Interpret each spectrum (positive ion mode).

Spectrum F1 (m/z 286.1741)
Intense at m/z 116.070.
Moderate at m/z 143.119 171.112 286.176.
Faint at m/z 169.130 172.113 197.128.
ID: Ion C13H24N3O4+, likely [M+H]+ of C13H23N3O4; structure open. Estimated probability 0.97. Retention 50 s.
Candidates for C13H23N3O4 [M+H]+, with the chance of each: Gly-Leu-Pro, CC(C)CC(NC(=O)CN)C(=O)N1CCCC1C(=O)O, p=0.14; Ala-Val-Pro, CC(N)C(=O)NC(C(=O)N1CCCC1C(=O)O)C(C)C, p=0.09; Gly-Ile-Pro, CCC(C)C(NC(=O)CN)C(=O)N1CCCC1C(=O)O, p=0.06; CC(C)CC(N)C(=O)NCC(=O)N1CCCC1C(=O)O, p=0.06; Val-Ala-Pro, CC(NC(=O)C(N)C(C)C)C(=O)N1CCCC1C(=O)O, p=0.03; not listed, p=0.62
Peak formulas, by exact mass: 116.070 C5H10NO2+; 143.119 C7H15N2O+; 171.112 C8H15N2O2+; 197.128 C10H17N2O2+; 286.176 precursor

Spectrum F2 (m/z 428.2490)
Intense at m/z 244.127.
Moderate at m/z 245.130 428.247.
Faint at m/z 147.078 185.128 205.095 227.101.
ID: Ion C19H34N5O6+, likely [M+H]+ of C19H33N5O6; structure open. Estimated probability 0.98. Retention 59 s.
Candidates for C19H33N5O6 [M+H]+, with the chance of each: CCC(C)C(NC(=O)C(C)N)C(=O)N1CCCC1C(=O)NC(CCC(N)=O)C(=O)O (in silico), p=0.14; CC(C)CC(NC(=O)C(C)N)C(=O)N1CCCC1C(=O)NC(CCC(N)=O)C(=O)O (in silico), p=0.09; not listed, p=0.77

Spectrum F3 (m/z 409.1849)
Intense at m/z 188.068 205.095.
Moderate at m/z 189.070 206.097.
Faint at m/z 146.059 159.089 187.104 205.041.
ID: Composition C22H25N4O4+; not identified further. Estimated probability 0.99. Retention 59 s.

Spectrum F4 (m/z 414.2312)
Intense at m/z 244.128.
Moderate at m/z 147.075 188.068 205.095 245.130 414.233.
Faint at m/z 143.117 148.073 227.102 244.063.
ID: Ion C18H32N5O6+, likely [M+H]+ of C18H31N5O6; structure open. Estimated probability 0.95. Retention 69 s.
Candidates for C18H31N5O6 [M+H]+, with the chance of each: CC(N)C(=O)NC(C(=O)N1CCCC1C(=O)NC(CCC(N)=O)C(=O)O)C(C)C (in silico), p=0.06; CCC(C)C(NC(=O)CN)C(=O)N1CCCC1C(=O)NC(CCC(N)=O)C(=O)O (in silico), p=0.06; CC(C)CC(NC(=O)CN)C(=O)N1CCCC1C(=O)NC(CCC(N)=O)C(=O)O (in silico), p=0.04; not listed, p=0.84
Peak formulas, by exact mass: 143.117 C7H15N2O+; 147.075 C5H11N2O3+; 244.128 C10H18N3O4+; 414.233 precursor

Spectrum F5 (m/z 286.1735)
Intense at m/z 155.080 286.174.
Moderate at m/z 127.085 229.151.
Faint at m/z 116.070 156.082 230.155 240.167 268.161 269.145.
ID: Ion C13H24N3O4+, likely [M+H]+ of C13H23N3O4; structure open. Likely class: Polypeptides. Estimated probability 0.96. Retention 84 s.
Candidates for C13H23N3O4 [M+H]+, with the chance of each: Gly-Pro-Ile, CCC(C)C(NC(=O)C1CCCN1C(=O)CN)C(=O)O, p=0.20; Gly-Pro-Leu, CC(C)CC(NC(=O)C1CCCN1C(=O)CN)C(=O)O, p=0.17; not listed, p=0.63
Peak formulas, by exact mass: 116.070 C5H10NO2+; 127.085 C6H11N2O+; 155.080 C7H11N2O2+; 286.174 precursor

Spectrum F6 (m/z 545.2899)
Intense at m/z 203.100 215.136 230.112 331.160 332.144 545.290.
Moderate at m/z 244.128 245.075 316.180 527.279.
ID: Ion C23H41N6O9+, likely [M+H]+ of C23H40N6O9; structure open. Estimated probability 0.96. Retention 89 s.
Candidates for C23H40N6O9 [M+H]+, with the chance of each: CC(C)C(NC(=O)C1CCCN1C(=O)C(NC(=O)C(CCC(N)=O)NC(=O)C(N)C(C)O)C(C)O)C(=O)O (in silico), p=0.11; CCC(C)C(N)C(=O)NC(C(=O)NC(C(=O)NC(CC(N)=O)C(=O)N1CCCC1C(=O)O)C(C)O)C(C)O, p=0.09; not listed, p=0.80
Peak formulas, by exact mass: 230.112 C9H16N3O4+; 244.128 C10H18N3O4+; 316.180 C9H26N5O7+; 527.279 C23H39N6O8+

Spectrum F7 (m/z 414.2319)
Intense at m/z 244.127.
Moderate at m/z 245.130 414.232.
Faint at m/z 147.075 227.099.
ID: Ion C18H32N5O6+, likely [M+H]+ of C18H31N5O6; structure open. Estimated probability 0.99. Retention 96 s.
Candidates for C18H31N5O6 [M+H]+, with the chance of each: CC(N)C(=O)NC(C(=O)N1CCCC1C(=O)NC(CCC(N)=O)C(=O)O)C(C)C (in silico), p=0.06; CCC(C)C(NC(=O)CN)C(=O)N1CCCC1C(=O)NC(CCC(N)=O)C(=O)O (in silico), p=0.06; CC(C)CC(NC(=O)CN)C(=O)N1CCCC1C(=O)NC(CCC(N)=O)C(=O)O (in silico), p=0.04; not listed, p=0.84

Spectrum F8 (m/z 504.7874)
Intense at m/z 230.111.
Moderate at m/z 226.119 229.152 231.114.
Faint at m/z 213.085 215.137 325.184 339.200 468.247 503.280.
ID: No confident match or formula. Retention 185 s.

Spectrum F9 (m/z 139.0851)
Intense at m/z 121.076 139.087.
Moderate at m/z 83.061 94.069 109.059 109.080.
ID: Ion C7H11N2O+, likely [M+H]+ of C7H10N2O; structure open. Estimated probability 0.91. Retention 253 s.
Candidates for C7H10N2O [M+H]+, with the chance of each: (5-ethenyl-1-methylimidazol-2-yl)methanol, C=Cc1cnc(CO)n1C, p=0.28; (2-prop-1-en-2-yl-1H-imidazol-5-yl)methanol, C=C(C)c1ncc(CO)[nH]1, p=0.11; (3,5-diaminophenyl)methanol, Nc1cc(N)cc(CO)c1, p=0.06; (5,6-dimethylpyrimidin-4-yl)methanol, Cc1ncnc(CO)c1C, p=0.04; not listed, p=0.51
Peak formulas, by exact mass: 83.061 C4H7N2+; 121.076 C7H9N2+; 139.087 precursor

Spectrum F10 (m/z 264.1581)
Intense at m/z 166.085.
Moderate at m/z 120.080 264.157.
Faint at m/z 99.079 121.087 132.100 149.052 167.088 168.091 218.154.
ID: Tentative: Phe-C6:0 (C15H21NO3, [M+H]+), CCCCCC(=O)NC(Cc1ccccc1)C(=O)O, or a close isomer. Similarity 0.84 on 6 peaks. Retention 257 s.
Peak formulas, by exact mass: 99.079 C6H11O+; 120.080 C8H10N+; 121.087 C5H13O3+; 166.085 C9H12NO2+; 218.154 C14H20NO+; 264.157 precursor

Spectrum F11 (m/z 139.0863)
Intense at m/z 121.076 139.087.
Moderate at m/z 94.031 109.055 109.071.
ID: Ion C7H11N2O+, likely [M+H]+ of C7H10N2O; structure open. Estimated probability 0.92. Retention 353 s.
Candidates for C7H10N2O [M+H]+, with the chance of each: 5,6-diaminobicyclo[2.2.1]hepta-2,4-dien-1-ol, NC1=C2C=CC(O)(C2)C1N, p=0.28; [2-(methylamino)-3-pyridinyl]methanol, CNc1ncccc1CO, p=0.10; 3-(2-methyl-1H-imidazol-5-yl)prop-2-en-1-ol, Cc1ncc(C=CCO)[nH]1, p=0.07; not listed, p=0.55
Peak formulas, by exact mass: 121.076 C7H9N2+; 139.087 precursor

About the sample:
Source: Staphylococcus lugdunensis
MS platform: maXis
Setting: healthy human skin isolate
Extract: methanol
Medium: Tryptic Soy Broth
Material: bacterial culture supernatant extract
Data set: Staphylococcus healthy skin isolates
